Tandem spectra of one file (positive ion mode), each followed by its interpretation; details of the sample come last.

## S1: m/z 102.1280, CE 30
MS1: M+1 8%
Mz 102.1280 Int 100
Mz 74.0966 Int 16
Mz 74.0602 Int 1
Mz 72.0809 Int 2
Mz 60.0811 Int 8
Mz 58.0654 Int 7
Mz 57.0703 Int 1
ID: C6H16N+; most likely C6H15N as [M+H]+. No structure assigned. Class: Organonitrogen compounds. RT 481 s.
Candidates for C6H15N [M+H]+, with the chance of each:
  Dipropylamine, CCCNCCC: 0.39
  Triethylamine, CCN(CC)CC: 0.07
  not listed: 0.54
Fragment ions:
  m/z 58.0654 C3H8N+ (loss of C3H8)
  m/z 60.0811 C3H10N+ (loss of C3H6)
  m/z 72.0809 C4H10N+ (loss of C2H6)
  m/z 74.0966 C4H12N+ (loss of C2H4)
  m/z 102.1280 C6H16N+ precursor

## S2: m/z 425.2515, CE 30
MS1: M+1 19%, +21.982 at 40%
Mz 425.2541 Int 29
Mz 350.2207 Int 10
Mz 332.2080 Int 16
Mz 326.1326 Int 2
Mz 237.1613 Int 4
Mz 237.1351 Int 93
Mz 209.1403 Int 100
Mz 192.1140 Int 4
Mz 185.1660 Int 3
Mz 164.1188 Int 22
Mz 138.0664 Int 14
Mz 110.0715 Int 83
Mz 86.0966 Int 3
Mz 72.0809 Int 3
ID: C19H33N6O5+; most likely C19H32N6O5 as [M+H]+. No structure assigned. Class: Polypeptides. RT 482 s.
Candidates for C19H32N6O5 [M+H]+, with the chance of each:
  CC(C)CC(NC(=O)C(NC(=O)C(N)Cc1cnc[nH]1)C(C)C)C(=O)NCC(=O)O (in silico): 0.14
  CCC(C)C(NC(=O)C(NC(=O)C(N)Cc1cnc[nH]1)C(C)C)C(=O)NCC(=O)O (in silico): 0.05
  not listed: 0.81
Fragment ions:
  m/z 110.0715 C5H8N3+
  m/z 138.0664 C6H8N3O+
  m/z 164.1188 C9H14N3+
  m/z 209.1403 C10H17N4O+
  m/z 237.1351 C11H17N4O2+ (loss of C8H16N2O3)
  m/z 332.2080 C17H26N5O2+ (loss of C2H7NO3)
  m/z 425.2541 C19H33N6O5+ precursor

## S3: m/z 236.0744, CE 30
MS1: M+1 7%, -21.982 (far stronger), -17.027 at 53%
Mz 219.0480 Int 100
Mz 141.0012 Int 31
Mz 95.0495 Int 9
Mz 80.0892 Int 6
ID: Best structure, with high confidence: Diphenylsulfone, O=S(=O)(c1ccccc1)c1ccccc1 (C12H10O2S, [M+NH4]+). Class: Benzene and substituted derivatives. RT 482 s.
Candidates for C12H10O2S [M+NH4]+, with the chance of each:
  Diphenylsulfone, O=S(=O)(c1ccccc1)c1ccccc1: 0.95
  not listed: 0.05
Fragment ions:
  m/z 95.0495 C6H7O+ (loss of C6H7NOS)
  m/z 141.0012 C6H5O2S+ (*S(=O)(=O)c1ccccc1)
  m/z 219.0480 C12H11O2S+ (loss of NH3)

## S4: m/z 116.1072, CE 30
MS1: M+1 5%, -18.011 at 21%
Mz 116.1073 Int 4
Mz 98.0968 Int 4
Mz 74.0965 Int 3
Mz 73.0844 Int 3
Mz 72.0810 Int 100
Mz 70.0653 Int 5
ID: Composition C6H14NO+; not identified further. RT 482 s.
Fragment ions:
  m/z 70.0653 C4H8N+ (loss of C2H6O)
  m/z 72.0810 C4H10N+ (loss of C2H4O)
  m/z 98.0968 C6H12N+ (loss of H2O)
  m/z 116.1073 C6H14NO+ precursor

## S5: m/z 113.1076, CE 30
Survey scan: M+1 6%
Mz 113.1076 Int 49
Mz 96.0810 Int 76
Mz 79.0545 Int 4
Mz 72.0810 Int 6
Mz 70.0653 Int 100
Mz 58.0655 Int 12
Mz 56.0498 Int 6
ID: Composition C6H13N2+; not identified further. RT 483 s.
Fragment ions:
  m/z 56.0498 C3H6N+ (loss of C3H7N)
  m/z 58.0655 C3H8N+ (loss of C3H5N)
  m/z 70.0653 C4H8N+ (loss of C2H5N)
  m/z 72.0810 C4H10N+ (loss of C2H3N)
  m/z 96.0810 C6H10N+ (loss of NH3)
  m/z 113.1076 C6H13N2+ precursor

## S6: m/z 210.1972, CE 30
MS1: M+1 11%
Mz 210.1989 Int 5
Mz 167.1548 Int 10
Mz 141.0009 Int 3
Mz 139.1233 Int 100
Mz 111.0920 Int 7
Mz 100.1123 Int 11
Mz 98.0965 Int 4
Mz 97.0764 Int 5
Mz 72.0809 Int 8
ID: Composition C12H24N3+; not identified further. RT 484 s.
Fragment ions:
  m/z 72.0809 C4H10N+ (loss of C8H14N2)
  m/z 97.0764 C5H9N2+ (loss of C7H15N)
  m/z 100.1123 C6H14N+ (loss of C6H10N2)
  m/z 111.0920 C6H11N2+ (loss of C6H13N)
  m/z 139.1233 C8H15N2+ (loss of C4H9N)
  m/z 167.1548 C10H19N2+ (loss of C2H5N)
  m/z 210.1989 C12H24N3+ precursor

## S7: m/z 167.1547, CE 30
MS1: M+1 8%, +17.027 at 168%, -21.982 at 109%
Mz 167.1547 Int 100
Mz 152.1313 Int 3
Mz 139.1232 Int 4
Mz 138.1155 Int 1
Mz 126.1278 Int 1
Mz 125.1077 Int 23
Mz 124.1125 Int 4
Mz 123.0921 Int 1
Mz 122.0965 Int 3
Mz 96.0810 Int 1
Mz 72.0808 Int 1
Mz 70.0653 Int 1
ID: Composition C10H19N2+; not identified further. RT 484 s.
Fragment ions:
  m/z 122.0965 C8H12N+ (loss of C2H7N)
  m/z 124.1125 C8H14N+ (loss of C2H5N)
  m/z 125.1077 C7H13N2+ (loss of C3H6)
  m/z 126.1278 C8H16N+ (loss of C2H3N)
  m/z 139.1232 C8H15N2+ (loss of C2H4)
  m/z 167.1547 C10H19N2+ precursor

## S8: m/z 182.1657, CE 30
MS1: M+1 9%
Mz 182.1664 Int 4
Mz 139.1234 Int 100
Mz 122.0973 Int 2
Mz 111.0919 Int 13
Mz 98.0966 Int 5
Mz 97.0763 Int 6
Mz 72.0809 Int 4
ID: C10H20N3+; most likely C10H19N3 as [M+H]+. No structure assigned. RT 485 s.
Fragment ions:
  m/z 72.0809 C4H10N+ (loss of C6H10N2)
  m/z 97.0763 C5H9N2+ (loss of C5H11N)
  m/z 98.0966 C6H12N+ (loss of C4H8N2)
  m/z 111.0919 C6H11N2+ (loss of C4H9N)
  m/z 139.1234 C8H15N2+ (loss of C2H5N)
  m/z 182.1664 C10H20N3+ precursor

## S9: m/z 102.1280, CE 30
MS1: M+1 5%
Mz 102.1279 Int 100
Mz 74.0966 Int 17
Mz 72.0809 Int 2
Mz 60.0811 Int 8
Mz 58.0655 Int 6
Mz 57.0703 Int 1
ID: Composition C6H16N+; not identified further. Class: Organonitrogen compounds. RT 485 s.
Fragment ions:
  m/z 58.0655 C3H8N+ (loss of C3H8)
  m/z 60.0811 C3H10N+ (loss of C3H6)
  m/z 72.0809 C4H10N+ (loss of C2H6)
  m/z 74.0966 C4H12N+ (loss of C2H4)
  m/z 102.1279 C6H16N+ precursor

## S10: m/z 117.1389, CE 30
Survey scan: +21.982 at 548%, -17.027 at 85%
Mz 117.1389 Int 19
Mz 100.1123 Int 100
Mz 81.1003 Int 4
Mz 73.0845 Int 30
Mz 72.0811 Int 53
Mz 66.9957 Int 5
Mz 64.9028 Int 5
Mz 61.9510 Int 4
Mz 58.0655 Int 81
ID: C6H17N2+; most likely C6H16N2 as [M+H]+. No structure assigned. Class: Organonitrogen compounds. RT 485 s.
Fragment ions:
  m/z 58.0655 C3H8N+ (loss of C3H9N)
  m/z 72.0811 C4H10N+ (loss of C2H7N)
  m/z 100.1123 C6H14N+ (loss of NH3)
  m/z 117.1389 C6H17N2+ precursor

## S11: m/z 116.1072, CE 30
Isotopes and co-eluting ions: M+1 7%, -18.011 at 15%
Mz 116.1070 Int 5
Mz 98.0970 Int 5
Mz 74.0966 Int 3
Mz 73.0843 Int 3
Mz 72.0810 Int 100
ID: Composition C6H14NO+; not identified further. RT 486 s.
Fragment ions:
  m/z 72.0810 C4H10N+ (loss of C2H4O)
  m/z 98.0970 C6H12N+ (loss of H2O)
  m/z 116.1070 C6H14NO+ precursor

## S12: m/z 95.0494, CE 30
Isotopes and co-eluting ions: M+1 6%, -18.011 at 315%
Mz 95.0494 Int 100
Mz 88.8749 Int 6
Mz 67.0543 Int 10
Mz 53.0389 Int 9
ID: Composition C6H7O+; not identified further. RT 486 s.
Candidates, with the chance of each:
  2-ethynylbut-3-enal, C#CC(C=C)C=O as [M+H]+: 0.24
  5-Methylfurfuryl alcohol, Cc1ccc(CO)o1 as [M+H-H2O]+: 0.04
  3-methylpenta-1,2,4-trien-1-one, C=CC(C)=C=C=O as [M+H]+: 0.03
  not listed: 0.69
Fragment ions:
  m/z 53.0389 C4H5+ (loss of C2H2O)
  m/z 67.0543 C5H7+ (loss of CO)
  m/z 95.0494 C6H7O+ precursor

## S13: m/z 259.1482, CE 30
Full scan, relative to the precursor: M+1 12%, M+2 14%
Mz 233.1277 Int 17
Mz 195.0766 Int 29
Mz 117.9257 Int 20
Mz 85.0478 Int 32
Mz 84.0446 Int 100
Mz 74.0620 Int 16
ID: Unassigned. RT 486 s.

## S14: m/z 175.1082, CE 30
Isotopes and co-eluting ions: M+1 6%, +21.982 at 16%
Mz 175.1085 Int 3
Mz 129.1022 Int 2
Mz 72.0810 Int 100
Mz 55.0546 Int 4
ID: C7H15N2O3+; most likely C7H14N2O3 as [M+H]+. No structure assigned. Class: Carboxylic acids and derivatives. RT 486 s.
Candidates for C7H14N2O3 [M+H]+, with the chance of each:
  val-gly, CC(C)C(N)C(=O)NCC(=O)O: 0.12
  Gly-Val, CC(C)C(NC(=O)CN)C(=O)O: 0.07
  not listed: 0.81
Fragment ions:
  m/z 55.0546 C4H7+ (loss of C3H8N2O3)
  m/z 72.0810 C4H10N+ (loss of C3H5NO3)
  m/z 175.1085 C7H15N2O3+ precursor

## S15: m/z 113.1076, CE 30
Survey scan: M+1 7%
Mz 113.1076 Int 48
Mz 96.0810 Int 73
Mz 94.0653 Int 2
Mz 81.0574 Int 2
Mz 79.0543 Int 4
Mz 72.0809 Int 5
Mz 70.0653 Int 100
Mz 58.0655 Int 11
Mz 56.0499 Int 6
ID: Composition C6H13N2+; not identified further. RT 487 s.
Fragment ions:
  m/z 56.0499 C3H6N+ (loss of C3H7N)
  m/z 58.0655 C3H8N+ (loss of C3H5N)
  m/z 70.0653 C4H8N+ (loss of C2H5N)
  m/z 72.0809 C4H10N+ (loss of C2H3N)
  m/z 96.0810 C6H10N+ (loss of NH3)
  m/z 113.1076 C6H13N2+ precursor

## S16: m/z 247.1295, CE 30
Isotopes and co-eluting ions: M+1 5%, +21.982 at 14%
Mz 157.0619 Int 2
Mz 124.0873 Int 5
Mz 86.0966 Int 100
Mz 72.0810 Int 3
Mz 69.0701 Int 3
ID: C10H19N2O5+; most likely C10H18N2O5 as [M+H]+. No structure assigned. Class: Carboxylic acids and derivatives. RT 487 s.
Candidates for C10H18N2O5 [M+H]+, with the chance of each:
  Ile-Asp, CCC(C)C(N)C(=O)NC(CC(=O)O)C(=O)O: 0.46
  Leu-Asp, CC(C)CC(N)C(=O)NC(CC(=O)O)C(=O)O: 0.06
  not listed: 0.48
Fragment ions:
  m/z 86.0966 C5H12N+ (loss of C5H7NO5)

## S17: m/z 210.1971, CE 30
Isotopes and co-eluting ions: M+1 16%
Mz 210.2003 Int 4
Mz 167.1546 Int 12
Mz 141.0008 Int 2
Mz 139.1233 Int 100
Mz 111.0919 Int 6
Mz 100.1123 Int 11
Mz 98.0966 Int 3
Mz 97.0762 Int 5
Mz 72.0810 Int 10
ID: Composition C12H24N3+; not identified further. RT 487 s.
Fragment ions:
  m/z 72.0810 C4H10N+ (loss of C8H14N2)
  m/z 97.0762 C5H9N2+ (loss of C7H15N)
  m/z 100.1123 C6H14N+ (loss of C6H10N2)
  m/z 111.0919 C6H11N2+ (loss of C6H13N)
  m/z 139.1233 C8H15N2+ (loss of C4H9N)
  m/z 167.1546 C10H19N2+ (loss of C2H5N)

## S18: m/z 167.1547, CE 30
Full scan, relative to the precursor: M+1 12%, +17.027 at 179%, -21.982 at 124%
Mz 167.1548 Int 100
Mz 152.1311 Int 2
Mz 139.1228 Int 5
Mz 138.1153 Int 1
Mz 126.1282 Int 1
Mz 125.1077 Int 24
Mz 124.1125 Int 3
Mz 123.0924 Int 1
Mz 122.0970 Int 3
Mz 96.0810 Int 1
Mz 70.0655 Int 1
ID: Composition C10H19N2+; not identified further. RT 487 s.
Fragment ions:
  m/z 122.0970 C8H12N+ (loss of C2H7N)
  m/z 124.1125 C8H14N+ (loss of C2H5N)
  m/z 125.1077 C7H13N2+ (loss of C3H6)
  m/z 139.1228 C8H15N2+ (loss of C2H4)
  m/z 167.1548 C10H19N2+ precursor

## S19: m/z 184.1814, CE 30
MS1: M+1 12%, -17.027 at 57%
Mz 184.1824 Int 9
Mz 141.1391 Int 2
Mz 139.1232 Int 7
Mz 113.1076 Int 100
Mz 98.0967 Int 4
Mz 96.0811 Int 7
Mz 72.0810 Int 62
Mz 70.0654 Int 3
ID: Composition C10H22N3+; not identified further. RT 488 s.
Fragment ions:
  m/z 72.0810 C4H10N+ (loss of C6H12N2)
  m/z 96.0811 C6H10N+ (loss of C4H12N2)
  m/z 113.1076 C6H13N2+ (loss of C4H9N)
  m/z 139.1232 C8H15N2+ (loss of C2H7N)
  m/z 184.1824 C10H22N3+ precursor

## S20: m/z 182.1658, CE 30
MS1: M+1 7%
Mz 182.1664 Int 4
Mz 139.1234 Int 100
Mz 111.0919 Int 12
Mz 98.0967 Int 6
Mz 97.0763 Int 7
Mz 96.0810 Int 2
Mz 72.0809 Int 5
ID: C10H20N3+; most likely C10H19N3 as [M+H]+. No structure assigned. RT 488 s.
Fragment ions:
  m/z 72.0809 C4H10N+ (loss of C6H10N2)
  m/z 97.0763 C5H9N2+ (loss of C5H11N)
  m/z 98.0967 C6H12N+ (loss of C4H8N2)
  m/z 111.0919 C6H11N2+ (loss of C4H9N)
  m/z 139.1234 C8H15N2+ (loss of C2H5N)
  m/z 182.1664 C10H20N3+ precursor

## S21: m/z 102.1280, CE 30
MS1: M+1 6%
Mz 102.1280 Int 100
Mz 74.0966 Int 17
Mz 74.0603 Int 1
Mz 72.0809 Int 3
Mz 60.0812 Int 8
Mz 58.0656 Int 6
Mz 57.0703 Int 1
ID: Composition C6H16N+; not identified further. Class: Organonitrogen compounds. RT 489 s.
Fragment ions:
  m/z 57.0703 C4H9+ (loss of C2H7N)
  m/z 58.0656 C3H8N+ (loss of C3H8)
  m/z 60.0812 C3H10N+ (loss of C3H6)
  m/z 72.0809 C4H10N+ (loss of C2H6)
  m/z 74.0966 C4H12N+ (loss of C2H4)
  m/z 102.1280 C6H16N+ precursor

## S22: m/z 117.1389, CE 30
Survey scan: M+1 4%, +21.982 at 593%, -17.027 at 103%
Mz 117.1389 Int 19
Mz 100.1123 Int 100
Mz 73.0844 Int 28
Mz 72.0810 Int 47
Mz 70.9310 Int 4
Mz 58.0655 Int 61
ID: C6H17N2+; most likely C6H16N2 as [M+H]+. No structure assigned. Class: Organonitrogen compounds. RT 489 s.
Fragment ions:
  m/z 58.0655 C3H8N+ (loss of C3H9N)
  m/z 72.0810 C4H10N+ (loss of C2H7N)
  m/z 100.1123 C6H14N+ (loss of NH3)
  m/z 117.1389 C6H17N2+ precursor

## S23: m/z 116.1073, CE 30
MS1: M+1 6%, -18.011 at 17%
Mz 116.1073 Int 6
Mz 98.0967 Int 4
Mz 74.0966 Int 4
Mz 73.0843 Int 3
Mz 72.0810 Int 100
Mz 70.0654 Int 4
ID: Composition C6H14NO+; not identified further. RT 489 s.
Fragment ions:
  m/z 72.0810 C4H10N+ (loss of C2H4O)
  m/z 74.0966 C4H12N+ (loss of C2H2O)
  m/z 98.0967 C6H12N+ (loss of H2O)
  m/z 116.1073 C6H14NO+ precursor

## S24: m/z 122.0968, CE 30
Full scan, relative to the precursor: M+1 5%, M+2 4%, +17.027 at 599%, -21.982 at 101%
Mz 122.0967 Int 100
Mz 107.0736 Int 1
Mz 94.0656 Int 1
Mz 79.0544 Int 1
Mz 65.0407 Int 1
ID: C8H12N+; most likely C8H11N as [M+H]+. No structure assigned. RT 489 s.
Candidates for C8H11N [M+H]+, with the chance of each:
  5-Ethyl-2-methylpyridine, CCc1ccc(C)nc1: 0.20
  2,4,6-Trimethylpyridine, Cc1cc(C)nc(C)c1: 0.20
  2-Ethyl-5-methylpyridine, CCc1ccc(C)cn1: 0.10
  not listed: 0.50
Fragment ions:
  m/z 79.0544 C6H7+ (loss of C2H5N)
  m/z 94.0656 C6H8N+ (loss of C2H4)
  m/z 107.0736 C7H9N+•
  m/z 122.0967 C8H12N+ precursor

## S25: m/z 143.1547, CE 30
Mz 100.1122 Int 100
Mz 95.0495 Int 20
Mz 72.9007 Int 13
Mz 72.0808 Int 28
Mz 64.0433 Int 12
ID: Composition C8H19N2+; not identified further. RT 489 s.
Fragment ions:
  m/z 72.0808 C4H10N+ (loss of C4H9N)
  m/z 100.1122 C6H14N+ (loss of C2H5N)

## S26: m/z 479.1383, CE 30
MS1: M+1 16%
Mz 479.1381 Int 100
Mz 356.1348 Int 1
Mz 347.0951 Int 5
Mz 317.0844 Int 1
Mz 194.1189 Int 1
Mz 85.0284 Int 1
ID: Composition C17H28NaO14+; not identified further. RT 490 s.
Fragment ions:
  m/z 85.0284 C4H5O2+
  m/z 317.0844 C11H18NaO9+ (loss of C6H10O5)
  m/z 347.0951 C12H20NaO10+ (loss of C5H8O4)
  m/z 479.1381 C17H28NaO14+ precursor

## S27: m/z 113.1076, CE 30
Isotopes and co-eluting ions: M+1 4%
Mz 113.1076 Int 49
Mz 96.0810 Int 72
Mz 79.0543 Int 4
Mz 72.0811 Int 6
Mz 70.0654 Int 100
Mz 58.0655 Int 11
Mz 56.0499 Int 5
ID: Composition C6H13N2+; not identified further. RT 490 s.
Fragment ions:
  m/z 56.0499 C3H6N+ (loss of C3H7N)
  m/z 58.0655 C3H8N+ (loss of C3H5N)
  m/z 70.0654 C4H8N+ (loss of C2H5N)
  m/z 72.0811 C4H10N+ (loss of C2H3N)
  m/z 96.0810 C6H10N+ (loss of NH3)
  m/z 113.1076 C6H13N2+ precursor

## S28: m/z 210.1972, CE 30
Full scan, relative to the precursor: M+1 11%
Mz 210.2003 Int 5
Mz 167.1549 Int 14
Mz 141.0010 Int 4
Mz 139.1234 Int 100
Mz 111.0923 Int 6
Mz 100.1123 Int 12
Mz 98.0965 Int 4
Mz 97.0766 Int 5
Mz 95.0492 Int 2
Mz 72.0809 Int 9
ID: Composition C12H24N3+; not identified further. RT 491 s.
Fragment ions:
  m/z 72.0809 C4H10N+ (loss of C8H14N2)
  m/z 97.0766 C5H9N2+ (loss of C7H15N)
  m/z 98.0965 C6H12N+ (loss of C6H12N2)
  m/z 100.1123 C6H14N+ (loss of C6H10N2)
  m/z 111.0923 C6H11N2+ (loss of C6H13N)
  m/z 139.1234 C8H15N2+ (loss of C4H9N)
  m/z 167.1549 C10H19N2+ (loss of C2H5N)

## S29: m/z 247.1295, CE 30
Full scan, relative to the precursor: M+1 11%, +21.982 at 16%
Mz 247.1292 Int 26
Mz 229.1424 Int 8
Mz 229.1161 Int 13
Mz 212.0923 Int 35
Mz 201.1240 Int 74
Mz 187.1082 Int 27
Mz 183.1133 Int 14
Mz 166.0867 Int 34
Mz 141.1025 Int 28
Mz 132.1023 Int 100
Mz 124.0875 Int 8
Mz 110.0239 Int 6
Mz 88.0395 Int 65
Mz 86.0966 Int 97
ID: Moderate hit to aspartylleucine, CC(C)CC(NC(=O)C(N)CC(=O)O)C(=O)O; C10H18N2O5 as [M+H]+. The formula is firmer than the structure. Compound class: Carboxylic acids and derivatives. RT 491 s.
Fragment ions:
  m/z 86.0966 C5H12N+ (loss of C5H7NO5)
  m/z 88.0395 C3H6NO2+ (loss of C7H13NO3)
  m/z 110.0239 C5H4NO2+ (loss of C5H15NO3)
  m/z 132.1023 C6H14NO2+ (loss of C4H5NO3)
  m/z 141.1025 C7H13N2O+ (loss of C3H6O4)
  m/z 166.0867 C9H12NO2+ (loss of CH7NO3)
  m/z 183.1133 C9H15N2O2+ (loss of CH2O2 + H2O)
  m/z 187.1082 C8H15N2O3+ (loss of C2H4O2)
  m/z 201.1240 C9H17N2O3+ (loss of CH2O2)
  m/z 212.0923 C10H14NO4+ (loss of H2O + NH3)
  m/z 247.1292 C10H19N2O5+ precursor

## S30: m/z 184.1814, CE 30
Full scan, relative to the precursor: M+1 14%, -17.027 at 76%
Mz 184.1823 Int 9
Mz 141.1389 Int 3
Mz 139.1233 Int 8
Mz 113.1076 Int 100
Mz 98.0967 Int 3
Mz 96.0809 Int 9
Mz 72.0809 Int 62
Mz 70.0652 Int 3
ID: Composition C10H22N3+; not identified further. RT 492 s.
Fragment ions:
  m/z 72.0809 C4H10N+ (loss of C6H12N2)
  m/z 96.0809 C6H10N+ (loss of C4H12N2)
  m/z 113.1076 C6H13N2+ (loss of C4H9N)
  m/z 139.1233 C8H15N2+ (loss of C2H7N)
  m/z 184.1823 C10H22N3+ precursor

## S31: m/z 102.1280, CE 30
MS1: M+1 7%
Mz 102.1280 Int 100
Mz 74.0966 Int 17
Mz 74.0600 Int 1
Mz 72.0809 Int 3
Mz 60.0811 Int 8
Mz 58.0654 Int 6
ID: Composition C6H16N+; not identified further. Class: Organonitrogen compounds. RT 492 s.
Fragment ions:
  m/z 58.0654 C3H8N+ (loss of C3H8)
  m/z 60.0811 C3H10N+ (loss of C3H6)
  m/z 72.0809 C4H10N+ (loss of C2H6)
  m/z 74.0966 C4H12N+ (loss of C2H4)
  m/z 102.1280 C6H16N+ precursor

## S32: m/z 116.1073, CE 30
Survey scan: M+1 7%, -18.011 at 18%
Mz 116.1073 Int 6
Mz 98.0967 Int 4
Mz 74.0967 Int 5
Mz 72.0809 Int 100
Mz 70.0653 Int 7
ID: Composition C6H14NO+; not identified further. RT 492 s.
Fragment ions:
  m/z 70.0653 C4H8N+ (loss of C2H6O)
  m/z 72.0809 C4H10N+ (loss of C2H4O)
  m/z 74.0967 C4H12N+ (loss of C2H2O)
  m/z 98.0967 C6H12N+ (loss of H2O)
  m/z 116.1073 C6H14NO+ precursor

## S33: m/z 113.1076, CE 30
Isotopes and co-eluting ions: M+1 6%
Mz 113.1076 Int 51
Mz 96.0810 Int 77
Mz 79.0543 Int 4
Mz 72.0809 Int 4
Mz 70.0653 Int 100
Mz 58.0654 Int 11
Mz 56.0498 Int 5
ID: Composition C6H13N2+; not identified further. RT 493 s.
Fragment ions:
  m/z 56.0498 C3H6N+ (loss of C3H7N)
  m/z 58.0654 C3H8N+ (loss of C3H5N)
  m/z 70.0653 C4H8N+ (loss of C2H5N)
  m/z 72.0809 C4H10N+ (loss of C2H3N)
  m/z 96.0810 C6H10N+ (loss of NH3)
  m/z 113.1076 C6H13N2+ precursor

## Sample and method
Organism: Homo sapiens
MS platform: Thermo Q Exactive Plus Orbitrap
Sample metadata: method: HILIC, positive mode; time: time point 12; material: jejunum lumen supernatant; factor: Time point 12
Study: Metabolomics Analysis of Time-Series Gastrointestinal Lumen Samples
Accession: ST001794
